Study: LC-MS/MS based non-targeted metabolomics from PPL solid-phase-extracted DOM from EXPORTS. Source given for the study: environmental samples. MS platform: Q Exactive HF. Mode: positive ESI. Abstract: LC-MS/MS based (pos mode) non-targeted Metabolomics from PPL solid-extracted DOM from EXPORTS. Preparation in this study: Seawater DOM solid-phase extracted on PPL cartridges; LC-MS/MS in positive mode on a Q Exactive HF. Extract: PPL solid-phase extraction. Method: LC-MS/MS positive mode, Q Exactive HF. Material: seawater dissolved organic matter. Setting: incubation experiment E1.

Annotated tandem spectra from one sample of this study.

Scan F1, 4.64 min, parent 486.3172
96.0812	17	C6H10N+
100.0761	31	C5H10NO+
114.0916	100	C6H12NO+
115.0756	21	C6H11O2+
132.1020	9	C6H14NO2+
209.1648	5	C12H21N2O+
210.1124	4	C11H16NO3+
214.1437	12	C11H20NO3+
227.1756	7	C12H23N2O2+
228.1593	61	C12H22NO3+
245.1859	9	C12H25N2O3+
327.2279	10	C17H31N2O4+
341.2432	40
Assignment: Ion formula C24H44N3O7+; adduct and structure open. Class: Carboxylic acids and derivatives. May be an in-source fragment.

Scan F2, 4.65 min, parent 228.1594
69.0705	4	C5H9+
96.0812	20	C6H10N+
98.0968	9
114.0916	32	C6H12NO+
126.0915	24
182.1540	8	C11H20NO+
192.1382	72	C12H18NO+
210.1488	100	C12H20NO2+
228.1589	11	C12H22NO3+ (precursor)
Assignment: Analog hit: swainsonine | OC1CN2CCCC(O)C2C1O | [M+H]+ | delta +54.0470 | +C4H6. (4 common, 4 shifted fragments) Formula C12H21NO3, [M+H]+. The scaffold is a hypothesis. Co-elutes with F1, which gives this ion as a fragment: possibly formed in the source.

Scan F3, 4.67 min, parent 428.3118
96.0812	5	C6H10N+
114.0916	100	C6H12NO+
132.1021	4	C6H14NO2+
209.1648	4	C12H21N2O+
227.1754	8	C12H23N2O2+
228.1594	28	C12H22NO3+
245.1860	8	C12H25N2O3+
340.2595	4	C18H34N3O3+
341.2433	15
358.2697	5
428.3120	4	C22H42N3O5+ (precursor)
Assignment: C22H42N3O5+; most likely C22H41N3O5 as [M+H]+. No structure assigned. Class: Fatty Acyls.

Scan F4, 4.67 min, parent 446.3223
69.0705	8	C5H9+
74.0970	26	C4H12N+
86.0606	22	C4H8NO+
96.0813	16	C6H10N+
101.0601	17	C5H9O2+
111.0445	4	C6H7O2+
114.0916	100	C6H12NO+
115.0757	6	C6H11O2+
118.0865	10	C5H12NO2+
129.0913	6	C7H13O2+
146.1176	13	C7H16NO2+
210.1127	9	C11H16NO3+
214.1438	80	C11H20NO3+
228.1599	10	C12H22NO3+
231.1704	7	C11H23N2O3+
242.1750	22	C13H24NO3+
259.2016	22	C13H27N2O3+
341.2068	19
341.2453	10	C18H33N2O4+
355.2599	11	C19H35N2O4+
373.2311	10
373.2709	22	C19H37N2O5+
Assignment: Ion formula C22H44N3O6+; adduct and structure open. This ion alone may not settle the call.

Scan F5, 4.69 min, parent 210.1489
67.0549	5	C5H7+
69.0705	16	C5H9+
79.0548	16	C6H7+
81.0705	8	C6H9+
84.0813	7	C5H10N+
96.0812	55	C6H10N+
97.0652	9	C6H9O+
98.0968	36	C6H12N+
100.0761	9	C5H10NO+
114.0916	61	C6H12NO+
126.0915	57	C7H12NO+
142.0865	6	C7H12NO2+
147.1165	7	C11H15+
164.1070	6	C10H14NO+
164.1433	6	C11H18N+
175.1117	5	C12H15O+
182.1180	4	C10H16NO2+
182.1539	16	C11H20NO+
192.1024	4
192.1383	100	C12H18NO+
210.1490	92	C12H20NO2+ (precursor)
Assignment: Ion formula C12H20NO2+; adduct and structure open. May be an in-source fragment. Possibly an in-source product of F2.

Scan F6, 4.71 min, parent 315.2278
69.0705	5	C5H9+
114.0915	100	C6H12NO+
129.0912	6	C7H13O2+
146.1176	12	C7H16NO2+
242.1750	10	C13H24NO3+
Assignment: C16H31N2O4+; most likely C16H30N2O4 as [M+H]+. No structure assigned. Class: Fatty Acyls.
Ranked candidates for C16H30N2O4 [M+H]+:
0.13 CCC(=O)NCCCCCC(=O)NCCCCCC(=O)OC (in silico)
0.87 other

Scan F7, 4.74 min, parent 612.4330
96.0812	10	C6H10N+
114.0916	100	C6H12NO+
131.1181	5	C6H15N2O+
209.1649	12	C12H21N2O+
226.1913	5	C12H24N3O+
227.1754	27	C12H23N2O2+
228.1594	15	C12H22NO3+
244.2019	8	C12H26N3O2+
322.2485	6
339.2754	5	C18H35N4O2+
340.2592	14
341.2433	10	C16H31N5O3+•
357.2860	7	C18H37N4O3+
453.3432	13
612.4318	7	C31H58N5O7+ (precursor)
Assignment: C31H58N5O7+; most likely C31H57N5O7 as [M+H]+. No structure assigned.
Ranked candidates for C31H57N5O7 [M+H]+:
0.10 COC(=O)CCCCC(=O)NCCCCCC(=O)NCCCCCC(=O)NCCCCCC(=O)NCCCCCC(N)=O (in silico)
0.90 other

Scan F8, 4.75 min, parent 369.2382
69.0705	20	C5H9+
96.0812	8	C6H10N+
97.0652	5	C6H9O+
114.0916	100	C6H12NO+
129.0912	15	C7H13O2+
146.1176	22	C7H16NO2+
241.1909	4	C13H25N2O2+
242.1750	93	C13H24NO3+
Assignment: Best ion formula, uncertain: C19H33N2O5+.

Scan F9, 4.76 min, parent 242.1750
69.0705	25	C5H9+
96.0812	4	C6H10N+
97.0651	5	C6H9O+
114.0916	100	C6H12NO+
129.0911	15	C7H13O2+
146.1175	22	C7H16NO2+
242.1745	70	C13H24NO3+ (precursor)
Assignment: Ion formula C13H24NO3+; adduct and structure open. May be an in-source fragment.

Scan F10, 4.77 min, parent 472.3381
69.0705	8	C5H9+
74.0970	7	C4H12N+
96.0812	12	C6H10N+
114.0916	100	C6H12NO+
129.0912	8	C7H13O2+
146.1176	17	C7H16NO2+
209.1649	5	C12H21N2O+
227.1755	7	C12H23N2O2+
228.1596	8	C12H22NO3+
241.1913	5	C13H25N2O2+
242.1750	42	C13H24NO3+
259.2015	19	C13H27N2O3+
327.2278	7	C17H31N2O4+
355.2588	14
372.2855	25
440.3126	7	C23H42N3O5+
454.3275	43	C24H44N3O5+
Assignment: C24H46N3O6+; most likely C24H45N3O6 as [M+H]+. No structure assigned.

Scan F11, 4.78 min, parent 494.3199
54.9230	4
57.0705	2	C4H9+
74.0970	32	C4H12N+
93.0704	2	C7H9+
95.0495	2	C6H7O+
114.0916	12	C6H12NO+
137.0604	2	C8H9O2+
160.8018	1
191.9674	1
494.3231	100	C24H45N3NaO6+ (precursor)
Assignment: C24H45N3NaO6+; most likely C24H45N3O6 as [M+Na]+. No structure assigned. This ion alone may not settle the call.

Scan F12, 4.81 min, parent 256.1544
69.0705	6	C5H9+
83.0497	7	C5H7O+
96.0812	18	C6H10N+
111.0443	5	C6H7O2+
114.0916	100	C6H12NO+
140.0706	6	C7H10NO2+
146.1175	5	C7H16NO2+
172.0969	5	C8H14NO3+
224.1281	25	C12H18NO3+
256.1541	10	C13H22NO4+ (precursor)
Assignment: Ion formula C13H22NO4+; adduct and structure open.

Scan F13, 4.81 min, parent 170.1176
55.0549	46	C4H7+
57.0705	21	C4H9+
67.0549	25	C5H7+
69.0341	10	C4H5O+
69.0707	10	C5H9+
79.0548	40	C6H7+
81.0704	15	C6H9+
83.0860	88	C6H11+
86.0604	15	C4H8NO+
92.0498	8	C6H6N+
93.0703	18	C7H9+
97.1016	100	C7H13+
100.1125	12	C6H14N+
107.0859	82	C8H11+
124.1121	43	C8H14N+
125.0963	79	C8H13O+
128.9509	40
135.0805	33	C9H11O+
142.1227	27	C8H16NO+
146.9615	29
153.0909	12	C9H13O2+
170.1172	42	C9H16NO2+ (precursor)
Assignment: Ion formula C9H16NO2+; adduct and structure open. May be an in-source fragment.

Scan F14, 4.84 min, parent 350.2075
69.0705	10	C5H9+
74.0970	6	C4H12N+
96.0812	100	C6H10N+
105.0451	7	C6H5N2+
114.0916	51	C6H12NO+
115.0758	5	C6H11O2+
132.1019	8	C6H14NO2+
218.1289	9	C12H16N3O+
219.1129	19	C12H15N2O2+
228.1594	11	C12H22NO3+
350.2066	5	C18H28N3O4+ (precursor)
Assignment: C18H28N3O4+; most likely C18H27N3O4 as [M+H]+. No structure assigned. Class: Pyridines and derivatives.
Ranked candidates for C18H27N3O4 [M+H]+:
0.21 O=C(O)CCCCCNC(=O)CCCCCNC(=O)c1ccccn1 (in silico)
0.79 other

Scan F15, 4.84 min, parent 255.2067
57.0706	4	C4H9+
58.0658	9	C3H8N+
114.0916	100	C6H12NO+
154.1227	46	C9H16NO+
171.1492	24	C9H19N2O+
255.2061	7	C14H27N2O2+ (precursor)
Assignment: Ion formula C14H27N2O2+; adduct and structure open. Class: Fatty Acyls.

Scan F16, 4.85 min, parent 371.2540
67.0548	4	C5H7+
69.0705	6	C5H9+
95.0496	6	C6H7O+
96.0812	9	C6H10N+
114.0916	100	C6H12NO+
129.0661	4	C5H9N2O2+
129.0910	7	C7H13O2+
146.1175	14	C7H16NO2+
208.1331	16	C12H18NO2+
242.1750	12	C13H24NO3+
259.2015	6	C13H27N2O3+
353.2433	9	C19H33N2O4+
Assignment: C19H35N2O5+; most likely C19H34N2O5 as [M+H]+. No structure assigned. Class: Fatty Acyls.

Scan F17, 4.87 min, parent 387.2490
83.0497	6	C5H7O+
96.0813	5	C6H10N+
114.0916	100	C6H12NO+
132.1021	6	C6H14NO2+
196.1332	11	C11H18NO2+
224.1281	31	C12H18NO3+
228.1595	8	C12H22NO3+
242.1750	8	C13H24NO3+
309.2172	7	C17H29N2O3+
337.2122	4	C18H29N2O4+
355.2228	14	C18H31N2O5+
Assignment: C19H35N2O6+; most likely C19H34N2O6 as [M+H]+. No structure assigned.

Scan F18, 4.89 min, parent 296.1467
69.0704	2	C5H9+
74.0969	6	C4H12N+
86.0279	2
99.0923	3
105.0703	3	C8H9+
109.0261	8	C4H6NaO2+
114.0917	17	C6H12NO+
138.0912	6	C8H12NO+
141.1321	2
162.9308	2
178.0839	28	C8H13NNaO2+
194.0780	3
195.1492	3
218.1186	2	C13H16NO2+
218.8384	8
232.1017	2
250.9425	2
264.0924	2
264.1210	15	C12H19NNaO4+
278.1416	2
285.2774	2
296.1468	100	C13H23NNaO5+ (precursor)
Assignment: Ion formula C13H23NNaO5+; adduct and structure open. This ion alone may not settle the call.

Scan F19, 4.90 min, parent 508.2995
57.0705	5	C4H9+
74.0970	40	C4H12N+
114.0915	17	C6H12NO+
218.7706	8
218.7945	6
303.3058	4	C22H39+
323.9215	4
394.2672	75
422.2571	4
476.2482	11
495.8899	4
508.3006	100	C24H43N3NaO7+ (precursor)
Assignment: Ion formula C24H43N3NaO7+; adduct and structure open. This ion alone may not settle the call.

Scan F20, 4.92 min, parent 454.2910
74.0970	4	C4H12N+
96.0812	8	C6H10N+
114.0555	5	C5H8NO2+
114.0916	100	C6H12NO+
132.1020	6	C6H14NO2+
210.1123	4	C11H16NO3+
227.1753	9	C12H23N2O2+
228.1594	20	C12H22NO3+
245.1859	11	C12H25N2O3+
Assignment: Best ion formula, uncertain: C23H40N3O6+.

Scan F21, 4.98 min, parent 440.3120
112.0760	5	C6H10NO+
114.0916	100	C6H12NO+
130.0864	9	C6H12NO2+
225.1599	4	C12H21N2O2+
226.1438	24	C12H20NO3+
243.1704	20	C12H23N2O3+
338.2438	6	C18H32N3O3+
339.2278	13	C18H31N2O4+
356.2544	12	C18H34N3O4+
440.3121	12	C23H42N3O5+ (precursor)
Assignment: Ion formula C23H42N3O5+; adduct and structure open.

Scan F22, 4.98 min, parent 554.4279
96.0813	6	C6H10N+
114.0917	100	C6H12NO+
131.1182	5	C6H15N2O+
209.1650	9	C12H21N2O+
226.1915	6	C12H24N3O+
227.1755	23	C12H23N2O2+
228.1595	17	C12H22NO3+
244.2020	8	C12H26N3O2+
339.2757	5	C18H35N4O2+
340.2596	10	C18H34N3O3+
341.2436	11	C18H33N2O4+
357.2859	8	C18H37N4O3+
452.3595	4	C24H46N5O3+
453.3438	7	C24H45N4O4+
454.3279	5	C24H44N3O5+
554.4277	9	C29H56N5O5+ (precursor)
Assignment: C29H56N5O5+; most likely C29H55N5O5 as [M+H]+. No structure assigned.

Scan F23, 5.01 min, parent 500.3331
96.0813	9	C6H10N+
114.0917	100	C6H12NO+
132.1021	5	C6H14NO2+
209.1650	8	C12H21N2O+
227.1754	7	C12H23N2O2+
228.1595	43	C12H22NO3+
245.1861	7	C12H25N2O3+
340.2597	4	C18H34N3O3+
341.2435	32	C18H33N2O4+
Assignment: C25H46N3O7+; most likely C25H45N3O7 as [M+H]+. No structure assigned. Class: Fatty Acyls.
Ranked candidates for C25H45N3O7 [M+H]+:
0.13 COC(=O)CCCCC(=O)NCCCCCC(=O)NCCCCCC(=O)NCCCCCC(=O)O (in silico)
0.87 other

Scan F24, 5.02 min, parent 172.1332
59.0498	5	C3H7O+
67.0549	65	C5H7+
81.0705	7	C6H9+
83.0861	7	C6H11+
89.9403	5
95.0860	6	C7H11+
109.1015	100	C8H13+
119.0858	5	C9H11+
130.9666	7
137.0963	5	C9H13O+
148.9771	15
155.1067	7	C9H15O2+
Assignment: C9H18NO2+; most likely C9H14O2 as [M+NH4]+. No structure assigned.

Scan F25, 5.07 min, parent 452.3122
69.0705	6	C5H9+
74.0971	11	C4H12N+
95.0496	44	C6H7O+
96.0812	67	C6H10N+
114.0916	76	C6H12NO+
132.1021	7	C6H14NO2+
149.0598	8	C9H9O2+
190.1227	6	C12H16NO+
191.1068	8	C12H15O2+
207.1494	16	C12H19N2O+
208.1332	100	C12H18NO2+
210.1489	5	C12H20NO2+
227.1755	12	C12H23N2O2+
228.1595	47	C12H22NO3+
245.1858	13	C12H25N2O3+
320.2332	10	C18H30N3O2+
321.2176	9	C18H29N2O3+
434.3017	8	C24H40N3O4+
452.3120	25	C24H42N3O5+ (precursor)
Assignment: Ion formula C24H42N3O5+; adduct and structure open.
